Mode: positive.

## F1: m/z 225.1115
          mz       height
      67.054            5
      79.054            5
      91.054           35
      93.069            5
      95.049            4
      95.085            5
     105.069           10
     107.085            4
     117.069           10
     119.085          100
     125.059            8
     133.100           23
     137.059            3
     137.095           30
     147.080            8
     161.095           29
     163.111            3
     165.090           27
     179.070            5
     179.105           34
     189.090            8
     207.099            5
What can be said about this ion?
Composition C12H17O4+; not identified further. (p = 1.00). Observed at 238 s.

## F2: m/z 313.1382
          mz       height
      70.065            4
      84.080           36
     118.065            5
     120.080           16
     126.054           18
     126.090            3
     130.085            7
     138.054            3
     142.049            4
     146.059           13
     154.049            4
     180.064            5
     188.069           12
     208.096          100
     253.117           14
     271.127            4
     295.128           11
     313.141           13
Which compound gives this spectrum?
Likely formula C14H20N2O6 ([M+H]+, ion C14H21N2O6+). Likely class: Carboxylic acids and derivatives. (p = 0.91). Observed at 246 s.
Chance of each structure for C14H20N2O6 [M+H]+: 14% CC(=O)NC(CCCCn1cc(O)c(=O)cc1CO)C(=O)O (in silico); 4% CCOc1c(NCCCCC(NC(C)=O)C(=O)O)c(=O)c1=O (in silico); 3% CC(=O)NC(CCCCNCc1cc(=O)c(O)co1)C(=O)O (in silico); 79% other

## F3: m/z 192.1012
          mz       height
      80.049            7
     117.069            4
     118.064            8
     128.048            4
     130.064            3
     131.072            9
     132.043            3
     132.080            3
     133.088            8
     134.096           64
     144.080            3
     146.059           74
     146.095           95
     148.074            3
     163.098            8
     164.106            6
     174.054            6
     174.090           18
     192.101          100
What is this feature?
Composition C11H14NO2+; not identified further. (p = 0.98). Observed at 239 s.

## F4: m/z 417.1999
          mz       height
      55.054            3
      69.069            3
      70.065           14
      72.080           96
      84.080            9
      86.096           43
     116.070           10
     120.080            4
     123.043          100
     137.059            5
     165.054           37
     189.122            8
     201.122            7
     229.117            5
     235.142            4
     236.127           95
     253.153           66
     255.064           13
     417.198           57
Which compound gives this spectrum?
Assigned ions: 253.153 C13H21N2O3+, 236.127 C13H18NO3+, 123.043 C7H7O2+, 72.080 C4H10N+. Likely formula C22H28N2O6 ([M+H]+, ion C22H29N2O6+). (p = 0.98). Observed at 238 s.
Chance of each structure for C22H28N2O6 [M+H]+: 20% O=C(CCc1ccc(O)c(O)c1)NCCCCNC(=O)CCc1ccc(O)c(O)c1 (in silico); 4% O=C(CCc1ccc(O)cc1O)NCCCCNC(=O)CCc1ccc(O)cc1O; 76% other

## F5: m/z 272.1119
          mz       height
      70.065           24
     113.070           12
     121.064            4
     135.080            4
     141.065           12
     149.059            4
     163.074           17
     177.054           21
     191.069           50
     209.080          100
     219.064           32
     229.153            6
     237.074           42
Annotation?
Composition C12H18NO6+; not identified further. (p = 0.98). Observed at 233 s.

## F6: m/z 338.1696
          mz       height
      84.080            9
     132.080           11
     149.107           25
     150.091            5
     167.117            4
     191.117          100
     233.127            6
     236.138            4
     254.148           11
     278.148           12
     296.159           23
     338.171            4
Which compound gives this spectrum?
Composition C16H24N3O5+; not identified further. (p = 0.94). Observed at 232 s.

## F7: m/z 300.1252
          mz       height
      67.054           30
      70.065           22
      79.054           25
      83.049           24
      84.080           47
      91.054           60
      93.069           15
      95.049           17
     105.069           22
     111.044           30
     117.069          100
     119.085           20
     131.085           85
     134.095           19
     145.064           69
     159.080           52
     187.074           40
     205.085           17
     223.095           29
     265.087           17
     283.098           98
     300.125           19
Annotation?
Composition C14H22NO4S+; not identified further. (p = 0.94). Observed at 244 s.

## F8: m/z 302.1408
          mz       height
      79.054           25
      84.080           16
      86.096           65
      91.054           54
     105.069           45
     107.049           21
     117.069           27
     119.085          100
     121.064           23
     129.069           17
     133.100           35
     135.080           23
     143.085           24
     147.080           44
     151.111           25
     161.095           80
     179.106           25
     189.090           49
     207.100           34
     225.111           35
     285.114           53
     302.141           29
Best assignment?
Main product ions: 285.114 C14H21O4S+, 161.095 C11H13O+, 119.085 C9H11+, 91.054 C7H7+. Composition C14H24NO4S+; not identified further. (p = 0.98). Observed at 245 s.

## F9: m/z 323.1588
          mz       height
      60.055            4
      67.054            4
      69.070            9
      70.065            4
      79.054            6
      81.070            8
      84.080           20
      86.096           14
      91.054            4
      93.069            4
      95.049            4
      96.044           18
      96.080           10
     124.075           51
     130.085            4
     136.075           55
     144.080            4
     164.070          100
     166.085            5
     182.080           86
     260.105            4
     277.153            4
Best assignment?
Ion formula probably C16H23N2O5+. This ion alone may not settle the call. (p = 0.62). Observed at 245 s.

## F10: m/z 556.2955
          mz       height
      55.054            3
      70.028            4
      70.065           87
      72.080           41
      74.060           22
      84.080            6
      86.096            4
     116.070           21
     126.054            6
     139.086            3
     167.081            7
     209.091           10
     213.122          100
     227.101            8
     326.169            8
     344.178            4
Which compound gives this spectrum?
Likely formula C25H41N5O9 ([M+H]+, ion C25H42N5O9+). (p = 0.99). Observed at 242 s.
Chance of each structure for C25H41N5O9 [M+H]+: 20% CC(=O)NC(C(=O)NC(C(=O)NC(C(=O)N1CCCC1C(=O)N1CCCC1C(=O)O)C(C)C)C(C)O)C(C)O (in silico); 80% other

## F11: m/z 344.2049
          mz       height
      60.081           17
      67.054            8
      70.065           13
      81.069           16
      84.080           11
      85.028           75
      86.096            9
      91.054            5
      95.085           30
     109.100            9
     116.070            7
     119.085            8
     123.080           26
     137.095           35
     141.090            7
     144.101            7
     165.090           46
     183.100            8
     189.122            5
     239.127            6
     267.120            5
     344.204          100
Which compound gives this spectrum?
Lipid: CAR 10:2;O2 (C17H29NO6, [M+H]+). Observed at 237 s.

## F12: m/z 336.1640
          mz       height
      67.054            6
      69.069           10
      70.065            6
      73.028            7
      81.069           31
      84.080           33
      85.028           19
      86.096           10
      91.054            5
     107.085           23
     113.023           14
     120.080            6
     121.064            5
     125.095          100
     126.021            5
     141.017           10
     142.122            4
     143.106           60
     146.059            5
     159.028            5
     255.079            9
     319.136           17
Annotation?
Assigned ions: 143.106 C8H15O2+, 125.095 C8H13O+, 107.085 C8H11+, 81.069 C6H9+. Composition C14H26NO8+; not identified further. (p = 1.00). Observed at 243 s.

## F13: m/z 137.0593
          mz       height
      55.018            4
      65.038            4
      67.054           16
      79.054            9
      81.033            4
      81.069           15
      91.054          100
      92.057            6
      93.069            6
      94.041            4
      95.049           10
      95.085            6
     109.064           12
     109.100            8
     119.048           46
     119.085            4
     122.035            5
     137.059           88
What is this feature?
Assigned ions: 119.048 C8H7O+, 91.054 C7H7+. Composition C8H9O2+; not identified further. (p = 1.00). Observed at 235 s.

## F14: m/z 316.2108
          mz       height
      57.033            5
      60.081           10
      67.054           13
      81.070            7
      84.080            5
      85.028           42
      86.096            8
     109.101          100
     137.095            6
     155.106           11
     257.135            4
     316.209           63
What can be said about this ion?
Fragments: 109.101 C8H13+, 85.028 C4H5O2+, 67.054 C5H7+. acylcarnitine; CAR 9:1;O; C16H29NO5; [M+H]+. Observed at 233 s.

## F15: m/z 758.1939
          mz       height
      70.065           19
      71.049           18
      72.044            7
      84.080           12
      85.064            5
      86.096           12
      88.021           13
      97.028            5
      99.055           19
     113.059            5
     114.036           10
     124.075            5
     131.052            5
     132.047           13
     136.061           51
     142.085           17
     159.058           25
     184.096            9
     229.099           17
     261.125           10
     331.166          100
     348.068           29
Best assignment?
Peaks explained: 159.058 C6H11N2OS+, 136.061 C5H6N5+, 99.055 C4H7N2O+, 70.065 C4H8N+. Composition C25H42N7O14P2S+; not identified further. (p = 0.95). Observed at 249 s.

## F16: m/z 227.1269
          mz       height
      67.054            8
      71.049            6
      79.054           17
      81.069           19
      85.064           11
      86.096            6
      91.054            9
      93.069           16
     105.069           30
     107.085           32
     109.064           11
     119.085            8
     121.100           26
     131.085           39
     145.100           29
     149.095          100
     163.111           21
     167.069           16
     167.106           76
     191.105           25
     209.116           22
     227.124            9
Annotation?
Fragment formulas: 167.106 C10H15O2+, 149.095 C10H13O+, 131.085 C10H11+, 107.085 C8H11+. Composition C12H19O4+; not identified further. (p = 1.00). Observed at 242 s.

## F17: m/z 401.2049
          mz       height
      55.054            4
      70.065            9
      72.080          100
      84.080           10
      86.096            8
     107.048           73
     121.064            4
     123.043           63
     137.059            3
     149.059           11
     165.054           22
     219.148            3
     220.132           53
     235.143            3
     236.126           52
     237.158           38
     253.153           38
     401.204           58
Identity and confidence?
Peaks explained: 123.043 C7H7O2+, 107.048 C7H7O+, 72.080 C4H10N+. Likely formula C22H28N2O5 ([M+H]+, ion C22H29N2O5+). (p = 0.99). Observed at 245 s.
Chance of each structure for C22H28N2O5 [M+H]+: 21% O=C(CCc1ccc(O)cc1)NCCCCNC(=O)CCc1ccc(O)c(O)c1 (in silico); 79% other

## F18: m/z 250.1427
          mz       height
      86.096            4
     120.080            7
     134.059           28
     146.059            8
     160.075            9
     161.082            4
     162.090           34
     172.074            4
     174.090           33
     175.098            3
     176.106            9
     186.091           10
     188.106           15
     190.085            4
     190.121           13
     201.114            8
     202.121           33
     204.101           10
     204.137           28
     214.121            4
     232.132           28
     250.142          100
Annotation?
Composition C14H20NO3+; not identified further. (p = 0.99). Observed at 247 s.

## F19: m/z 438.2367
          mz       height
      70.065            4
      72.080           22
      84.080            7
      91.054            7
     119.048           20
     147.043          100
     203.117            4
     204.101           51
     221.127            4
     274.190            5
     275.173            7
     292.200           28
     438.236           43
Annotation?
Tentative: Dicoumaroyl Spermidine (C25H31N3O4, [M+H]+), O=C(C=Cc1ccc(O)cc1)NCCCCNCCCNC(=O)C=Cc1ccc(O)cc1, or a close isomer. Observed at 233 s.

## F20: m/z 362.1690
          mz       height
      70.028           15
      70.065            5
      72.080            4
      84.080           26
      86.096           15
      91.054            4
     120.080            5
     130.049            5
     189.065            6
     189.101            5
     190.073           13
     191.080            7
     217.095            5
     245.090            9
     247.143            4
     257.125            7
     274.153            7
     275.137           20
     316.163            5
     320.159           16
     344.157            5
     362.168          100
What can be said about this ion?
Ion formula probably C18H24N3O5+. (p = 0.59). Observed at 248 s.

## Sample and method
Source: Mus musculus
MS platform: Q Exactive
Method: Q Exactive
Strain: C57BL/6J
Material: feces
Study: Hyperglycemic Gut Antibiotic Resilience
Tags: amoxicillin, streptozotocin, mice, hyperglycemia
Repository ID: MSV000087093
